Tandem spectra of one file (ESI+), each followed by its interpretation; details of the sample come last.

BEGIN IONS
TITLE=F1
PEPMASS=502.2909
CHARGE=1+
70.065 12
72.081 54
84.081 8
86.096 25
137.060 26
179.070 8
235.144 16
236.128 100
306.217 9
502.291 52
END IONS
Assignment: Ion C27H40N3O6+, likely [M+H]+ of C27H39N3O6; structure open. Retention 2.9 min.
Assigned peaks: m/z 70.065 C4H8N+; m/z 72.081 C4H10N+; m/z 84.081 C5H10N+; m/z 86.096 C5H12N+; m/z 137.060 C8H9O2+; m/z 179.070 C10H11O3+; m/z 235.144 C13H19N2O2+; m/z 236.128 C13H18NO3+; m/z 306.217 C17H28N3O2+; m/z 502.291 C27H40N3O6+ (precursor)
Chance of each structure for C27H39N3O6 [M+H]+: COc1cc(CCC(=O)NCCCCNCCCNC(=O)CCc2ccc(O)c(OC)c2)ccc1O (in silico) 0.07; COc1cc(CCC(=O)NCCCN(CCCCN)C(=O)CCc2ccc(O)c(OC)c2)ccc1O (in silico) 0.03; none of these 0.90

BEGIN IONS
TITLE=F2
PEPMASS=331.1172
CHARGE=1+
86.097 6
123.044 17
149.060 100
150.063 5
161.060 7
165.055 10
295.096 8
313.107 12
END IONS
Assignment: Ion C18H19O6+, likely [M+H]+ of C18H18O6; structure open. Retention 2.9 min.
Assigned peaks: m/z 123.044 C7H7O2+; m/z 149.060 C9H9O2+; m/z 161.060 C10H9O2+; m/z 165.055 C9H9O3+; m/z 295.096 C18H15O4+; m/z 313.107 C18H17O5+
Chance of each structure for C18H18O6 [M+H]+: 3,4-bis[(3,4-dihydroxyphenyl)methyl]oxolan-2-one, O=C1OCC(Cc2ccc(O)c(O)c2)C1Cc1ccc(O)c(O)c1 0.13; O=C1OCC(Cc2cc(O)cc(O)c2)C1Cc1cc(O)cc(O)c1 (in silico) 0.06; none of these 0.81

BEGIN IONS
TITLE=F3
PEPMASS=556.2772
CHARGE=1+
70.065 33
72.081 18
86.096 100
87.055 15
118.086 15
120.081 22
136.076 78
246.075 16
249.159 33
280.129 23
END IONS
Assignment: Ion C28H38N5O7+, likely [M+H]+ of C28H37N5O7; structure open. Retention 3.0 min.
Assigned peaks: m/z 70.065 C4H8N+; m/z 72.081 C4H10N+; m/z 86.096 C5H12N+; m/z 87.055 C3H7N2O+; m/z 118.086 C5H12NO2+; m/z 120.081 C8H10N+; m/z 136.076 C8H10NO+; m/z 246.075 C13H12NO4+; m/z 249.159 C14H21N2O2+; m/z 280.129 C13H18N3O4+
Chance of each structure for C28H37N5O7 [M+H]+: CCC(C)C(N)C(=O)NC(Cc1ccc(O)cc1)C(=O)NC(CC(N)=O)C(=O)NC(Cc1ccccc1)C(=O)O (in silico) 0.12; none of these 0.88

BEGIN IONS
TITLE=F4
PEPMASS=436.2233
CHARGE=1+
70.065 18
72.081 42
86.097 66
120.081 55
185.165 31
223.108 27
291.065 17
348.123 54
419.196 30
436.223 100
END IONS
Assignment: Ion C25H30N3O4+, likely [M+H]+ of C25H29N3O4; structure open. Retention 3.0 min.
Assigned peaks: m/z 70.065 C4H8N+; m/z 72.081 C4H10N+; m/z 86.097 C5H12N+; m/z 120.081 C8H10N+; m/z 185.165 C10H21N2O+; m/z 223.108 C11H15N2O3+; m/z 291.065 C18H11O4+; m/z 348.123 C21H18NO4+; m/z 419.196 C25H27N2O4+; m/z 436.223 C25H30N3O4+ (precursor)
Chance of each structure for C25H29N3O4 [M+H]+: Cadabicine, O=C1C=Cc2ccc(O)c(c2)Oc2ccc(cc2)C=CC(=O)NCCCNCCCCN1 0.22; O=C1C=Cc2ccc(cc2)Oc2cc(ccc2O)C=CC(=O)NCCCNCCCCN1 (in silico) 0.06; none of these 0.72

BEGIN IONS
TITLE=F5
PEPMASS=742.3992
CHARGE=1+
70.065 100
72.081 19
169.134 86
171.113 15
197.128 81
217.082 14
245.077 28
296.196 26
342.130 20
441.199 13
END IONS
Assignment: Ion C33H56N7O12+, likely [M+H]+ of C33H55N7O12; structure open. Retention 3.1 min.
Assigned peaks: m/z 70.065 C4H8N+; m/z 72.081 C4H10N+; m/z 169.134 C9H17N2O+; m/z 171.113 C8H15N2O2+; m/z 197.128 C10H17N2O2+; m/z 217.082 C8H13N2O5+; m/z 245.077 C9H13N2O6+

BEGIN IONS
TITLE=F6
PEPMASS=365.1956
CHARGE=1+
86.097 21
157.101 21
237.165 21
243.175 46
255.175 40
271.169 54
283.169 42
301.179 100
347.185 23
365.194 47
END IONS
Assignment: Ion C20H29O6+; neutral C20H28O6, RDBE 7; structure open. Retention 3.2 min.
Assigned peaks: m/z 157.101 C12H13+; m/z 237.165 C18H21+; m/z 243.175 C17H23O+; m/z 255.175 C18H23O+; m/z 271.169 C18H23O2+; m/z 283.169 C19H23O2+; m/z 301.179 C19H25O3+; m/z 347.185 C20H27O5+; m/z 365.194 C20H29O6+ (precursor)

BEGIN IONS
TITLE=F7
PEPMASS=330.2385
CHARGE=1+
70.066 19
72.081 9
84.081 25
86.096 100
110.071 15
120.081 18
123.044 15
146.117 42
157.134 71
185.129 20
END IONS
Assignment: Ion C16H32N3O4+, likely [M+H]+ of C16H31N3O4; structure open. Retention 3.2 min.
Assigned peaks: m/z 70.066 C4H8N+; m/z 72.081 C4H10N+; m/z 84.081 C5H10N+; m/z 86.096 C5H12N+; m/z 110.071 C5H8N3+; m/z 120.081 C8H10N+; m/z 123.044 C7H7O2+; m/z 146.117 C7H16NO2+; m/z 157.134 C8H17N2O+; m/z 185.129 C9H17N2O2+

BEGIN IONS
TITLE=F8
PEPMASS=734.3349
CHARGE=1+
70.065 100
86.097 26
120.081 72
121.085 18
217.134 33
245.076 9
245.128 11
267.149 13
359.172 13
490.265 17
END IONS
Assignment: Ion C33H48N7O12+, likely [M+H]+ of C33H47N7O12; structure open. Likely class: Polypeptides. Retention 3.3 min.
Assigned peaks: m/z 70.065 C4H8N+; m/z 86.097 C5H12N+; m/z 120.081 C8H10N+; m/z 217.134 C13H17N2O+; m/z 245.076 C9H13N2O6+; m/z 245.128 C14H17N2O2+; m/z 267.149 C17H19N2O+; m/z 359.172 C18H23N4O4+

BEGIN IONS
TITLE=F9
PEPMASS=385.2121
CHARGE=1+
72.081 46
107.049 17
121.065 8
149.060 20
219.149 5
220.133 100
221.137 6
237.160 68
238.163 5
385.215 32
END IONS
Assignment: Ion formula C22H29N2O4+; adduct and structure open. Retention 3.3 min.
Assigned peaks: m/z 72.081 C4H10N+; m/z 107.049 C7H7O+; m/z 121.065 C8H9O+; m/z 149.060 C9H9O2+; m/z 219.149 C13H19N2O+; m/z 220.133 C13H18NO2+; m/z 237.160 C13H21N2O2+; m/z 385.215 C22H29N2O4+ (precursor)

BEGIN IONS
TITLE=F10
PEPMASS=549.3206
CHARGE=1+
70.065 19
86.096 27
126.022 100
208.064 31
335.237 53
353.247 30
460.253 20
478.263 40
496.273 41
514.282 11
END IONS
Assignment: Ion formula C26H49N2O8S+; adduct and structure open. Another ion of the same compound would help confirm this. Retention 3.4 min.
Assigned peaks: m/z 70.065 C4H8N+; m/z 86.096 C5H12N+; m/z 126.022 C2H8NO3S+; m/z 208.064 C7H14NO4S+; m/z 460.253 C26H38NO4S+; m/z 478.263 C26H40NO5S+; m/z 496.273 C26H42NO6S+; m/z 514.282 C26H44NO7S+

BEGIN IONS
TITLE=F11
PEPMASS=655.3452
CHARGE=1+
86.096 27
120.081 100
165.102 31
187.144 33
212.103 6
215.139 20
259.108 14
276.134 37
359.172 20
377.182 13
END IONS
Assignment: Ion C33H47N6O8+, likely [M+H]+ of C33H46N6O8; structure open. Retention 3.5 min.
Assigned peaks: m/z 86.096 C5H12N+; m/z 120.081 C8H10N+; m/z 165.102 C9H13N2O+; m/z 187.144 C9H19N2O2+; m/z 212.103 C9H14N3O3+; m/z 215.139 C10H19N2O3+; m/z 259.108 C14H15N2O3+; m/z 276.134 C14H18N3O3+; m/z 377.182 C18H25N4O5+

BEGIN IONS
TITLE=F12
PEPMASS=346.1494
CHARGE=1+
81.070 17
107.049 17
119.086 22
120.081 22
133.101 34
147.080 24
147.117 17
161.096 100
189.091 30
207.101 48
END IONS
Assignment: Ion formula C15H24NO8+; adduct and structure open. Retention 3.5 min.
Assigned peaks: m/z 81.070 C6H9+; m/z 107.049 C7H7O+; m/z 119.086 C9H11+; m/z 133.101 C10H13+; m/z 147.080 C10H11O+; m/z 147.117 C11H15+; m/z 161.096 C11H13O+; m/z 189.091 C12H13O2+; m/z 207.101 C12H15O3+

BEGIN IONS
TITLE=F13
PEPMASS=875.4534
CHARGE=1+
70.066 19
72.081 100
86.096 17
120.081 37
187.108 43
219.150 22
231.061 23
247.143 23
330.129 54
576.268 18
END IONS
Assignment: Ion C41H63N8O13+, likely [M+H]+ of C41H62N8O13; structure open. Retention 3.6 min.
Assigned peaks: m/z 70.066 C4H8N+; m/z 72.081 C4H10N+; m/z 86.096 C5H12N+; m/z 120.081 C8H10N+; m/z 187.108 C8H15N2O3+; m/z 219.150 C13H19N2O+; m/z 231.061 C8H11N2O6+; m/z 247.143 C14H19N2O2+

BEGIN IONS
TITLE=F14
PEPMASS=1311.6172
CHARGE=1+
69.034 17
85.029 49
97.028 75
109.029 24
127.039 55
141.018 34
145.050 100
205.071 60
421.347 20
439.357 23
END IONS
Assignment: Ion formula C61H99O30+; adduct and structure open. Retention 3.6 min.
Assigned peaks: m/z 69.034 C4H5O+; m/z 85.029 C4H5O2+; m/z 97.028 C5H5O2+; m/z 109.029 C6H5O2+; m/z 127.039 C6H7O3+; m/z 141.018 C6H5O4+; m/z 145.050 C6H9O4+; m/z 205.071 C8H13O6+; m/z 421.347 C30H45O+; m/z 439.357 C30H47O2+

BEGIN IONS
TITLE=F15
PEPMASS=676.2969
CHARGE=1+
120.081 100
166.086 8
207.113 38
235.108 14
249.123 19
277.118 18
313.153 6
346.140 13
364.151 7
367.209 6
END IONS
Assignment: Ion C35H42N5O9+, likely [M+H]+ of C35H41N5O9; structure open. Retention 3.6 min.
Assigned peaks: m/z 120.081 C8H10N+; m/z 166.086 C9H12NO2+; m/z 207.113 C11H15N2O2+; m/z 235.108 C12H15N2O3+; m/z 249.123 C13H17N2O3+; m/z 277.118 C14H17N2O4+; m/z 346.140 C17H20N3O5+; m/z 364.151 C17H22N3O6+; m/z 367.209 C15H31N2O8+
Chance of each structure for C35H41N5O9 [M+H]+: NC(Cc1ccccc1)C(=O)NC(CCC(=O)O)C(=O)NC(CO)C(=O)NC(Cc1ccccc1)C(=O)NC(Cc1ccccc1)C(=O)O (in silico) 0.19; NC(CO)C(=O)NC(Cc1ccccc1)C(=O)NC(CCC(=O)O)C(=O)NC(Cc1ccccc1)C(=O)NC(Cc1ccccc1)C(=O)O (in silico) 0.03; none of these 0.78

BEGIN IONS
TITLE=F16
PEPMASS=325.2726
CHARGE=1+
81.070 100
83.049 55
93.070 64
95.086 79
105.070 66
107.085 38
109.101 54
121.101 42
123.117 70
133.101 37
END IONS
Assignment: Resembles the [M+H-H2O]+ spectrum of FA 18:1;O2 (m/z 297.2424); the precursor differs by +C2H4. Ion formula C20H37O3+. Most simply C2H4 more (chain two carbons longer, or two methyls), position undetermined. The formula is firmer than the structure. Retention 3.7 min.
Assigned peaks: m/z 81.070 C6H9+; m/z 83.049 C5H7O+; m/z 93.070 C7H9+; m/z 95.086 C7H11+; m/z 105.070 C8H9+; m/z 107.085 C8H11+; m/z 109.101 C8H13+; m/z 121.101 C9H13+; m/z 123.117 C9H15+; m/z 133.101 C10H13+

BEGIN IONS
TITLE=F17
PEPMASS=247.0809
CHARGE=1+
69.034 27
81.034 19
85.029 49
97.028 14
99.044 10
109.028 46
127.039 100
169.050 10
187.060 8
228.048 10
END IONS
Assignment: Ion formula C10H15O7+; adduct and structure open. Retention 3.9 min.
Assigned peaks: m/z 69.034 C4H5O+; m/z 81.034 C5H5O+; m/z 85.029 C4H5O2+; m/z 97.028 C5H5O2+; m/z 99.044 C5H7O2+; m/z 109.028 C6H5O2+; m/z 127.039 C6H7O3+; m/z 169.050 C8H9O4+; m/z 187.060 C8H11O5+
Chance of each structure: CC(=O)OC1C2COC(O2)C(OC(C)=O)C1O as [M+H]+ 0.09; cellulose acetate, CC(=O)OCC1OC(O)C(OC(C)=O)C(O)C1O as [M+H-H2O]+ 0.05; CC(=O)OC1C2OCC(O2)C(O)C1OC(C)=O as [M+H]+ 0.04; CC(=O)OCC1OC(O)(COC(C)=O)C(O)C1O as [M+H-H2O]+ 0.04; none of these 0.78

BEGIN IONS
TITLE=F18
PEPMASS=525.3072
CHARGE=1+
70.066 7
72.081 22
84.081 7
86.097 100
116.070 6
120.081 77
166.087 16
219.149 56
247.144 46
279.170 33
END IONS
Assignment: Ion C29H41N4O5+, likely [M+H]+ of C29H40N4O5; structure open. Retention 3.9 min.
Assigned peaks: m/z 70.066 C4H8N+; m/z 72.081 C4H10N+; m/z 84.081 C5H10N+; m/z 86.097 C5H12N+; m/z 116.070 C5H10NO2+; m/z 120.081 C8H10N+; m/z 166.087 C9H12NO2+; m/z 219.149 C13H19N2O+; m/z 247.144 C14H19N2O2+; m/z 279.170 C15H23N2O3+
Chance of each structure for C29H40N4O5 [M+H]+: CC(C)CC(NC(=O)C(NC(=O)C(N)Cc1ccccc1)C(C)C)C(=O)NC(Cc1ccccc1)C(=O)O (in silico) 0.18; CCC(C)C(NC(=O)C(NC(=O)C(N)Cc1ccccc1)C(C)C)C(=O)NC(Cc1ccccc1)C(=O)O (in silico) 0.05; none of these 0.77

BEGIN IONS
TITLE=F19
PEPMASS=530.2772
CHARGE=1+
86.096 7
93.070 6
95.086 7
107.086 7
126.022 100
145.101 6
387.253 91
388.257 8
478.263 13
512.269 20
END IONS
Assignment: Ion formula probably C26H44NO8S+. Retention 4.0 min.
Assigned peaks: m/z 86.096 C5H12N+; m/z 93.070 C7H9+; m/z 95.086 C7H11+; m/z 107.086 C8H11+; m/z 126.022 C2H8NO3S+; m/z 145.101 C11H13+; m/z 387.253 C24H35O4+; m/z 512.269 C26H42NO7S+

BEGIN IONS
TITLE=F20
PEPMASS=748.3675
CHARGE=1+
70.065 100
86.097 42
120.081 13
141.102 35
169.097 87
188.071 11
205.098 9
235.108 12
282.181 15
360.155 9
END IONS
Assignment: Ion C38H50N7O9+, likely [M+H]+ of C38H49N7O9; structure open. Likely class: Polypeptides. Retention 4.0 min.
Assigned peaks: m/z 70.065 C4H8N+; m/z 86.097 C5H12N+; m/z 120.081 C8H10N+; m/z 141.102 C7H13N2O+; m/z 169.097 C8H13N2O2+; m/z 188.071 C11H10NO2+; m/z 205.098 C11H13N2O2+; m/z 235.108 C12H15N2O3+; m/z 282.181 C14H24N3O3+; m/z 360.155 C18H22N3O5+
Chance of each structure for C38H49N7O9 [M+H]+: CC(C)CC(NC(=O)C(C)NC(=O)C1CCCN1C(=O)C(Cc1ccccc1)NC(=O)C(N)CC(=O)O)C(=O)NC(Cc1c[nH]c2ccccc12)C(=O)O (in silico) 0.13; none of these 0.87

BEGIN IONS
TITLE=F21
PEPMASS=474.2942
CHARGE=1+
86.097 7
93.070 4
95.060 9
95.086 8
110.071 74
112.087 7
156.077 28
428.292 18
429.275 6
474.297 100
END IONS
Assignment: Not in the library, but it fragments like a known compound (CC(CCC(=O)O)C1CCC2C3C(O)CC4CC(NC(Cc5cnc[nH]5)C(=O)O)CCC4(C)C3CCC12C) offset by -56.0626 = -C4H8. That gives C26H39N3O5 ([M+H]+). The link is tentative. Retention 4.0 min.
Assigned peaks: m/z 93.070 C7H9+; m/z 95.060 C5H7N2+; m/z 95.086 C7H11+; m/z 110.071 C5H8N3+; m/z 112.087 C5H10N3+; m/z 156.077 C6H10N3O2+; m/z 428.292 C25H38N3O3+; m/z 474.297 C26H40N3O5+ (precursor)

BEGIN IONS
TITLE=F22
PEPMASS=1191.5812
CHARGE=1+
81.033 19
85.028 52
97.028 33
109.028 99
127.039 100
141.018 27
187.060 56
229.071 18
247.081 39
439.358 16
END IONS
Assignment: Ion C57H91O26+, likely [M+H]+ of C57H90O26; structure open. Retention 4.1 min.
Assigned peaks: m/z 81.033 C5H5O+; m/z 85.028 C4H5O2+; m/z 97.028 C5H5O2+; m/z 109.028 C6H5O2+; m/z 127.039 C6H7O3+; m/z 141.018 C6H5O4+; m/z 187.060 C8H11O5+; m/z 229.071 C10H13O6+; m/z 247.081 C10H15O7+; m/z 439.358 C30H47O2+
Chance of each structure for C57H90O26 [M+H]+: CC(=O)OCC1OC(OC2C(O)COC(OC3C(O)C(C)(C)CC4C5=CCC6C7(C)CCC(OC8OC(C(=O)O)C(O)C(O)C8OC8OC(CO)C(O)C(O)C8O)C(C)(CO)C7CCC6(C)C5(C)CCC43C)C2O)C(O)C(OC(C)=O)C1O (in silico) 0.07; CC(=O)OCC1OC(OC2C(O)COC(OC3C(O)C(C)(C)CC4C5=CCC6C7(C)CCC(OC8OC(C(=O)O)C(O)C(O)C8OC8OC(CO)C(O)C(O)C8O)C(C)(CO)C7CCC6(C)C5(C)CCC43C)C2O)C(O)C(O)C1OC(C)=O (in silico) 0.06; none of these 0.87

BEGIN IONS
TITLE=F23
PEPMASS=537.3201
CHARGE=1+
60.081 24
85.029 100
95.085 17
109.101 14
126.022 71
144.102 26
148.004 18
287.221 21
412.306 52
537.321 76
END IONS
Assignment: Ion C25H49N2O8S+, likely [M+H]+ of C25H48N2O8S; structure open. Likely class: Fatty Acyls. Retention 4.3 min.
Assigned peaks: m/z 60.081 C3H10N+; m/z 85.029 C4H5O2+; m/z 95.085 C7H11+; m/z 109.101 C8H13+; m/z 126.022 C2H8NO3S+; m/z 144.102 C7H14NO2+; m/z 287.221 C16H31O4+; m/z 412.306 C23H42NO5+; m/z 537.321 C25H49N2O8S+ (precursor)
Chance of each structure for C25H48N2O8S [M+H]+: C[N+](C)(C)CC(CC(=O)[O-])OC(=O)CCCCCCCCCCCCCCC(=O)NCCS(=O)(=O)O (in silico) 0.21; none of these 0.79

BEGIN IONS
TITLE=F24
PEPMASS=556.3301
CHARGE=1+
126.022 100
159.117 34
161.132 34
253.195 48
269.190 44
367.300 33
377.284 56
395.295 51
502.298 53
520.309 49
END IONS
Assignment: Ion C29H50NO7S+, likely [M+H]+ of C29H49NO7S; structure open. Likely class: Steroids and steroid derivatives. Retention 4.4 min.
Assigned peaks: m/z 126.022 C2H8NO3S+; m/z 159.117 C12H15+; m/z 161.132 C12H17+; m/z 253.195 C19H25+; m/z 269.190 C19H25O+; m/z 367.300 C26H39O+; m/z 377.284 C27H37O+; m/z 395.295 C27H39O2+; m/z 502.298 C29H44NO4S+; m/z 520.309 C29H46NO5S+

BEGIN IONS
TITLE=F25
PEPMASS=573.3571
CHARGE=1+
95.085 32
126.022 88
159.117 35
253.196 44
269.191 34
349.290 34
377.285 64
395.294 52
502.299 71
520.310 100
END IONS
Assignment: Ion C29H53N2O7S+, likely [M+NH4]+ of C29H49NO7S; structure open. Retention 4.4 min.
Assigned peaks: m/z 95.085 C7H11+; m/z 126.022 C2H8NO3S+; m/z 159.117 C12H15+; m/z 253.196 C19H25+; m/z 269.191 C19H25O+; m/z 502.299 C29H44NO4S+; m/z 520.310 C29H46NO5S+

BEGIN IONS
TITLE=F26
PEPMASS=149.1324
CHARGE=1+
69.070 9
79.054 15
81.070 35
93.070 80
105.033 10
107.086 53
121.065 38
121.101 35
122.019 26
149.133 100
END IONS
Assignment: Ion formula C11H17+; adduct and structure open. Retention 4.4 min.
Assigned peaks: m/z 69.070 C5H9+; m/z 79.054 C6H7+; m/z 81.070 C6H9+; m/z 93.070 C7H9+; m/z 107.086 C8H11+; m/z 121.101 C9H13+; m/z 149.133 C11H17+ (precursor)

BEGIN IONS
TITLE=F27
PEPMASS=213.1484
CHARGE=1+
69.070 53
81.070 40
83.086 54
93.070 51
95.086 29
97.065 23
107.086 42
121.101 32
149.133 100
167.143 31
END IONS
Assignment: [M+H-H2O]+, C12H22O4, O=C(O)CCCCCCCCCCC(=O)O, Dodecanedioic acid [level 2] Shorthand FA 12:1;O2. The spectrum does not place double bonds or branches. Retention 4.4 min.
Assigned peaks: m/z 69.070 C5H9+; m/z 81.070 C6H9+; m/z 83.086 C6H11+; m/z 93.070 C7H9+; m/z 95.086 C7H11+; m/z 97.065 C6H9O+; m/z 107.086 C8H11+; m/z 121.101 C9H13+; m/z 149.133 C11H17+; m/z 167.143 C11H19O+

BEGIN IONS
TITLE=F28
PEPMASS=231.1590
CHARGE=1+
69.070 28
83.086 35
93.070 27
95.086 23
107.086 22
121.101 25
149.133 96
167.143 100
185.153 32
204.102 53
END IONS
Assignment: Ion C12H23O4+, likely [M+H]+ of C12H22O4; structure open. Likely class: Fatty Acyls. Retention 4.4 min.
Assigned peaks: m/z 69.070 C5H9+; m/z 83.086 C6H11+; m/z 93.070 C7H9+; m/z 95.086 C7H11+; m/z 107.086 C8H11+; m/z 121.101 C9H13+; m/z 149.133 C11H17+; m/z 167.143 C11H19O+; m/z 185.153 C11H21O2+
Chance of each structure for C12H22O4 [M+H]+: Dodecanedioic acid, O=C(O)CCCCCCCCCCC(=O)O 0.39; none of these 0.61

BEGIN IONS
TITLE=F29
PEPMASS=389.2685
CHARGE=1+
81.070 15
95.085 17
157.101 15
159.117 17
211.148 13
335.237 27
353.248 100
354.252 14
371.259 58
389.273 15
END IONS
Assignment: Level 2: 3alpha,6beta,7beta,12alpha-Tetrahydroxy-5beta-cholan-24-oic Acid | C24H40O6 | [M+H-2H2O]+ | CC(CCC(=O)O)C1CCC2C3C(O)C(O)C4CC(O)CCC4(C)C3CC(O)C12C Alternative with the same formula: 1beta-Hydroxycholic acid (CC(CCC(=O)O)C1CCC2C3C(O)CC4CC(O)CC(O)C4(C)C3CC(O)C12C). Retention 4.4 min.
Assigned peaks: m/z 95.085 C7H11+; m/z 157.101 C12H13+; m/z 159.117 C12H15+; m/z 211.148 C16H19+; m/z 335.237 C24H31O+; m/z 353.248 C24H33O2+; m/z 371.259 C24H35O3+; m/z 389.273 C24H37O4+ (precursor)

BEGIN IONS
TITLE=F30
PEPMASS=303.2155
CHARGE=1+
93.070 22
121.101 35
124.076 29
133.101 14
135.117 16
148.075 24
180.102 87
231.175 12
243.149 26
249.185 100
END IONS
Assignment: Ion C16H31O5+, likely [M+H]+ of C16H30O5; structure open. Retention 4.4 min.
Assigned peaks: m/z 93.070 C7H9+; m/z 121.101 C9H13+; m/z 133.101 C10H13+; m/z 135.117 C10H15+; m/z 231.175 C16H23O+; m/z 249.185 C16H25O2+

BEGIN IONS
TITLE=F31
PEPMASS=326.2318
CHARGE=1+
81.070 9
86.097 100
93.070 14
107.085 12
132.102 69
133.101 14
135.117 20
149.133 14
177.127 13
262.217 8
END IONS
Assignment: Ion C18H32NO4+, likely [M+H]+ of C18H31NO4; structure open. Retention 4.5 min.
Assigned peaks: m/z 81.070 C6H9+; m/z 86.097 C5H12N+; m/z 93.070 C7H9+; m/z 107.085 C8H11+; m/z 132.102 C6H14NO2+; m/z 133.101 C10H13+; m/z 135.117 C10H15+; m/z 149.133 C11H17+; m/z 177.127 C12H17O+; m/z 262.217 C17H28NO+
Chance of each structure for C18H31NO4 [M+H]+: N-<9,10-dihydrojasmonoyl>-(S)-isoleucine, CCCCCC1C(=O)CCC1CC(=O)NC(C(=O)O)C(C)CC 0.21; none of these 0.79

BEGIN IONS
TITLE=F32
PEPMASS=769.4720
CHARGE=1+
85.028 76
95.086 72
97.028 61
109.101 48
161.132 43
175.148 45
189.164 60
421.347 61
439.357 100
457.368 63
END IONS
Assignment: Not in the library, but it fragments like Cauloside C (CC1(C)CCC2(C(=O)O)CCC3(C)C(=CCC4C5(C)CCC(OC6OCC(O)C(O)C6OC6OC(CO)C(O)C(O)C6O)C(C)(CO)C5CCC43C)C2C1) offset by +2.0157 = +H2. Ion C41H69O13+, neutral C41H68O13. The formula is firmer than the structure. Retention 4.8 min.
Assigned peaks: m/z 85.028 C4H5O2+; m/z 95.086 C7H11+; m/z 97.028 C5H5O2+; m/z 109.101 C8H13+; m/z 161.132 C12H17+; m/z 175.148 C13H19+; m/z 189.164 C14H21+; m/z 439.357 C30H47O2+; m/z 457.368 C30H49O3+

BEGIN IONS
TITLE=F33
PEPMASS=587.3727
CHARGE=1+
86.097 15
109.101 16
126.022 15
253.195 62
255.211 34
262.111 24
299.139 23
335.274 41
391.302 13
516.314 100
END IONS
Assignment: Ion C30H55N2O7S+, likely [M+NH4]+ of C30H51NO7S; structure open. Likely class: Steroids and steroid derivatives. Retention 4.8 min.
Assigned peaks: m/z 86.097 C5H12N+; m/z 109.101 C8H13+; m/z 126.022 C2H8NO3S+; m/z 253.195 C19H25+; m/z 255.211 C19H27+; m/z 262.111 C11H20NO4S+; m/z 299.139 C17H19N2O3+; m/z 335.274 C17H39N2O2S+; m/z 391.302 C25H43OS+; m/z 516.314 C30H46NO4S+

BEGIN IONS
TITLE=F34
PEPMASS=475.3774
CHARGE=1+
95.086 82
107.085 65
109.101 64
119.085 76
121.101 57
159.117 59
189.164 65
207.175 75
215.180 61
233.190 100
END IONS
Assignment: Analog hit: Protopanaxatriol | CC(C)=CCCC(C)(O)C1CCC2(C)C1C(O)CC1C3(C)CCC(O)C(C)(C)C3C(O)CC12C | [M+H-H2O]+ | delta +15.9949 | +O. That gives C30H51O4+. Probably an extra oxygen (hydroxylated or oxidized form); the site is not known. The scaffold is a hypothesis. Retention 4.9 min.
Assigned peaks: m/z 95.086 C7H11+; m/z 107.085 C8H11+; m/z 109.101 C8H13+; m/z 119.085 C9H11+; m/z 121.101 C9H13+; m/z 159.117 C12H15+; m/z 189.164 C14H21+; m/z 207.175 C14H23O+; m/z 215.180 C16H23+; m/z 233.190 C16H25O+

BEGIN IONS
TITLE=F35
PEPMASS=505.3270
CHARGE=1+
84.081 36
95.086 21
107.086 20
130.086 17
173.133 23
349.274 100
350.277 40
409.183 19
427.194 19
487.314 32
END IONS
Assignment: Precursor ion composition C28H45N2O6+; no structure assigned. Retention 4.9 min.
Assigned peaks: m/z 84.081 C5H10N+; m/z 95.086 C7H11+; m/z 107.086 C8H11+; m/z 130.086 C6H12NO2+; m/z 173.133 C13H17+; m/z 349.274 C22H37O3+

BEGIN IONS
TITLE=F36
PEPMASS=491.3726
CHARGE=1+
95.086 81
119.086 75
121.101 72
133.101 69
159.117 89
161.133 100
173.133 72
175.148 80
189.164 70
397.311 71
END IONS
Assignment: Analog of Protopanaxatriol (CC(C)=CCCC(C)(O)C1CCC2(C)C1C(O)CC1C3(C)CCC(O)C(C)(C)C3C(O)CC12C); mass difference +13.9793, +O -H2. That gives C30H50O5 ([M+H]+). The scaffold is a hypothesis. Retention 5.0 min.
Assigned peaks: m/z 95.086 C7H11+; m/z 119.086 C9H11+; m/z 121.101 C9H13+; m/z 133.101 C10H13+; m/z 159.117 C12H15+; m/z 161.133 C12H17+; m/z 173.133 C13H17+; m/z 175.148 C13H19+; m/z 189.164 C14H21+

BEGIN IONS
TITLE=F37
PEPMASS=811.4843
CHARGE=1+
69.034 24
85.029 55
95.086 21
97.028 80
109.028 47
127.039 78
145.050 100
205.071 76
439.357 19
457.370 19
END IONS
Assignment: Ion C43H71O14+, likely [M+H]+ of C43H70O14; structure open. Retention 5.0 min.
Assigned peaks: m/z 69.034 C4H5O+; m/z 85.029 C4H5O2+; m/z 95.086 C7H11+; m/z 97.028 C5H5O2+; m/z 109.028 C6H5O2+; m/z 127.039 C6H7O3+; m/z 145.050 C6H9O4+; m/z 205.071 C8H13O6+; m/z 439.357 C30H47O2+; m/z 457.370 C30H49O3+

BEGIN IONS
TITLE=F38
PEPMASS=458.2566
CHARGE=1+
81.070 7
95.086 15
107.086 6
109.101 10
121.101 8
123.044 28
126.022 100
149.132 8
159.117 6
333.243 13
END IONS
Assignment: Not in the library, but it fragments like FA 20:3 amide of taurine offset by +43.9898 = +CO2. Formula C23H39NO6S, [M+H]+. Probably a carboxyl group added; the site is not known. Treat the relationship as a lead only. Retention 5.1 min.
Assigned peaks: m/z 81.070 C6H9+; m/z 95.086 C7H11+; m/z 107.086 C8H11+; m/z 109.101 C8H13+; m/z 121.101 C9H13+; m/z 123.044 C7H7O2+; m/z 126.022 C2H8NO3S+; m/z 149.132 C11H17+; m/z 159.117 C12H15+; m/z 333.243 C21H33O3+
